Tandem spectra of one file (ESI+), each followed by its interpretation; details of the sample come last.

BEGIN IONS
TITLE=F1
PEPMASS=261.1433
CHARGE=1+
84.0476 4
86.0965 23 C5H12N+
87.0926 5
89.9120 4
113.0619 3
114.0530 4
130.0514 9 C5H8NO3+
132.1020 58 C6H14NO2+
132.1479 6
133.1025 8
134.1078 4
135.1245 3
143.1052 3
170.1181 3 C9H16NO2+ (C2H5NO3 lost)
173.8342 3
197.1344 4
198.1113 14 C10H16NO3+ (CH5NO2 lost)
205.0155 5
215.1404 3
216.1405 3
219.0930 3
225.0789 2
233.0660 4
243.0299 2
243.1336 7 C11H19N2O4+ (H2O lost)
244.0430 4
244.1162 7 C11H18NO5+ (NH3 lost)
245.0707 8
245.1237 3
246.1194 4
261.1442 100 C11H21N2O5+ precursor
END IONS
C11H20N2O5, [M+H]+: gamma-Glutamylleucine or an isomer (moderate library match). CC(C)CC(NC(=O)CCC(N)C(=O)O)C(=O)O. Retention 1.4 min.

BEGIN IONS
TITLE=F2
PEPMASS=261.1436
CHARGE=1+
84.0459 2 C4H6NO+
86.0970 23 C5H12N+
87.1020 3
102.0533 3 C4H8NO2+
102.0835 3
130.0491 9 C5H8NO3+
132.0565 3
132.1022 56 C6H14NO2+
133.1050 10
134.0297 2
143.1102 3
151.1142 2
152.1048 4
153.0864 2
170.1121 2
177.1479 2
179.0562 2
187.0091 2
198.0696 2
198.1125 17 C10H16NO3+ (CH5NO2 lost)
199.1080 2
200.8060 3
215.0589 2
215.1362 5
216.0618 3
217.0729 2
225.1479 3
227.1695 4
243.1340 6 C11H19N2O4+ (H2O lost)
244.0372 4
244.0838 2
244.1184 17 C11H18NO5+ (NH3 lost)
245.0740 5
245.1221 2
246.1260 2
261.1446 100 C11H21N2O5+ precursor
END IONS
Tentative: gamma-Glutamylleucine (C11H20N2O5, [M+H]+), C(=O)(O)C(N)CCC(=O)NC(CC(C)C)C(=O)O, or a close isomer. Retention 1.4 min.

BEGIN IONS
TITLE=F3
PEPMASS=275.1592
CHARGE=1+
101.0718 5 C4H9N2O+
111.0809 32 C7H11O+
112.0829 5
123.0434 3
129.0662 12 C5H9N2O2+
130.0505 14 C5H8NO3+
131.0423 3
145.0694 6
147.0746 19 C5H11N2O3+
148.0706 5
172.8668 3
173.0556 5 C6H9N2O4+
183.1214 3
202.0863 3
221.0815 3
239.1330 7
240.1220 19 C12H18NO4+ (H2O + NH3 lost)
257.0609 3
257.1502 100 C12H21N2O4+ (H2O lost)
258.1525 19
275.1599 12 C12H23N2O5+ precursor
END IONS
Ion formula C12H23N2O5+; adduct and structure open. Likely class: Carboxylic acids and derivatives. Confidence 0.99. Retention 2.0 min.

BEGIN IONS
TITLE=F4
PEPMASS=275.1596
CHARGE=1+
84.0440 4
84.0586 4
101.0724 5 C4H9N2O+
111.0815 40 C7H11O+
128.1089 7 C7H14NO+
129.0671 13 C5H9N2O2+
130.0498 10 C5H8NO3+
147.0763 13 C5H11N2O3+
173.0563 5 C6H9N2O4+
216.1436 4
230.1143 3
239.1358 7
240.1234 12 C12H18NO4+ (H2O + NH3 lost)
251.0238 3
256.8853 3
257.0839 4
257.1496 100 C12H21N2O4+ (H2O lost)
257.1934 6
257.2365 4
258.1494 16
271.1706 3
275.1593 30 C12H23N2O5+ precursor
END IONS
Ion formula C12H23N2O5+; adduct and structure open. Likely class: Carboxylic acids and derivatives. Confidence 0.99. Retention 2.0 min.

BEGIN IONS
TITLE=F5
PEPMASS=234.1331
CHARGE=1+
95.0848 11 C7H11+
111.0455 10 C6H7O2+
155.0712 10 C8H11O3+ (C2H9NO2 lost)
173.0805 18 C8H13O4+ (C2H7NO lost)
181.0253 8
195.0762 12
199.0291 12
199.0864 5
200.0981 10
205.0042 10
205.9919 3
206.9763 7
215.1288 10
216.0352 4
217.0696 10
217.0765 17
217.1062 100 C10H17O5+ (NH3 lost)
218.1089 36
219.1137 7
219.9960 4
END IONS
Ion formula C10H20NO5+; adduct and structure open. Confidence 0.96. Retention 2.7 min.

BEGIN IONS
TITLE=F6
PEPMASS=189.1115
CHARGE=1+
97.0269 10 C5H5O2+ (C4H12O2 lost)
97.1010 8 C7H13+ (C2H4O4 lost)
125.0529 9
125.0949 35 C8H13O+ (CH2O2 + H2O lost)
128.1608 6
129.0846 7
135.0807 8 C9H11O+ (3 H2O lost)
139.0441 11
141.0804 2
153.0937 10
171.1014 27 C9H15O3+ (H2O lost)
171.1219 8
189.1117 100 C9H17O4+ precursor
END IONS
Likely formula C9H16O4 ([M+H]+, ion C9H17O4+). Confidence 0.91. Retention 3.1 min.
Chance of each structure for C9H16O4 [M+H]+: Azelaic acid, O=C(O)CCCCCCCC(=O)O (0.43); 2-(3-methylbutan-2-yl)butanedioic acid, CC(C)C(C)C(CC(=O)O)C(=O)O (0.03); not listed (0.54)

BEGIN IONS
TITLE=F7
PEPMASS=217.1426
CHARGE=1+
91.0565 3
93.0704 3 C7H9+
97.1026 8 C7H13+
98.1050 2
107.0852 7 C8H11+
108.0869 2
125.0965 28 C8H13O+ (C3H8O3 lost)
125.9880 3
126.0861 2
126.1012 5
129.0599 3
135.0799 4 C9H11O+ (C2H10O3 lost)
137.0951 2 C9H13O+ (C2H8O3 lost)
143.1079 3 C8H15O2+ (C3H6O2 lost)
153.0126 2
153.0905 13 C9H13O2+ (C2H8O2 lost)
153.1161 2
154.0963 3
154.9947 2
171.0183 2
171.1084 7
171.1385 7 C10H19O2+ (CH2O2 lost)
171.1798 1
181.1302 1
189.1131 6 C9H17O4+ (C2H4 lost)
190.9240 2
193.0404 4
198.9565 2
199.1324 8 C11H19O3+ (H2O lost)
200.1369 2
200.2507 2
215.1614 2
217.1434 100 C11H21O4+ precursor
END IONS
Likely formula C11H20O4 ([M+H]+, ion C11H21O4+). Confidence 0.91. Retention 4.3 min.
Chance of each structure for C11H20O4 [M+H]+: azelaic acid monoethyl ester, CCOC(=O)CCCCCCCC(=O)O (0.54); Undecanedioic acid, O=C(O)CCCCCCCCCC(=O)O (0.03); not listed (0.43)

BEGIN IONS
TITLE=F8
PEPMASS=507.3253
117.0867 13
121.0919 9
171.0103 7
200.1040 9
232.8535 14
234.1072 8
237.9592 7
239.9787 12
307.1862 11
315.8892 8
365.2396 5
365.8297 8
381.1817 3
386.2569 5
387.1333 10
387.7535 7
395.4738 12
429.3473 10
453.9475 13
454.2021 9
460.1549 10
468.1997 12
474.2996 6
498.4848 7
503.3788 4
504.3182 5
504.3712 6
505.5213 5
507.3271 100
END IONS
Unassigned. Retention 6.5 min.

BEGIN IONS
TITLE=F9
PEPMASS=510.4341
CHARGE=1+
85.0971 4
89.0588 14
99.1194 6
111.1203 5
125.1288 5
133.0877 18
134.0876 5
140.1548 4
141.0900 5 C8H13O2+
141.1657 6 C10H21+
177.1092 9
179.1095 5
195.1250 8
283.0215 4
283.1743 34 C12H27O7+
284.1551 4
284.1815 5
285.1849 6
299.2971 10
300.2955 4
318.3079 4
343.3163 4
388.8524 5
427.3316 4
428.3387 5
452.3960 5
493.4094 100 C27H57O7+ (NH3 lost)
493.5971 4
494.2167 4
494.3230 4
494.4156 56
495.4178 9
496.3973 4
508.5753 7
508.6067 5
510.4356 46 C27H60NO7+ precursor
END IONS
Ion formula C27H60NO7+; adduct and structure open. Another ion of the same compound would help confirm this. Confidence 0.95. Retention 7.7 min.

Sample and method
Sample origin: Homo sapiens
Acquired on: maXis
Study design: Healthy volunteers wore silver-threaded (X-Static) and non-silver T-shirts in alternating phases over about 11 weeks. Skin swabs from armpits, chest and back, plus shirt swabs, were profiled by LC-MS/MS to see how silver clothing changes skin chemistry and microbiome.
Sample metadata: material: skin swab, armpit; clinical group: healthy; time: Week 6; method: reverse phase C18, positive ESI, Maxis Impact II
Data set: Lululemon clothes study
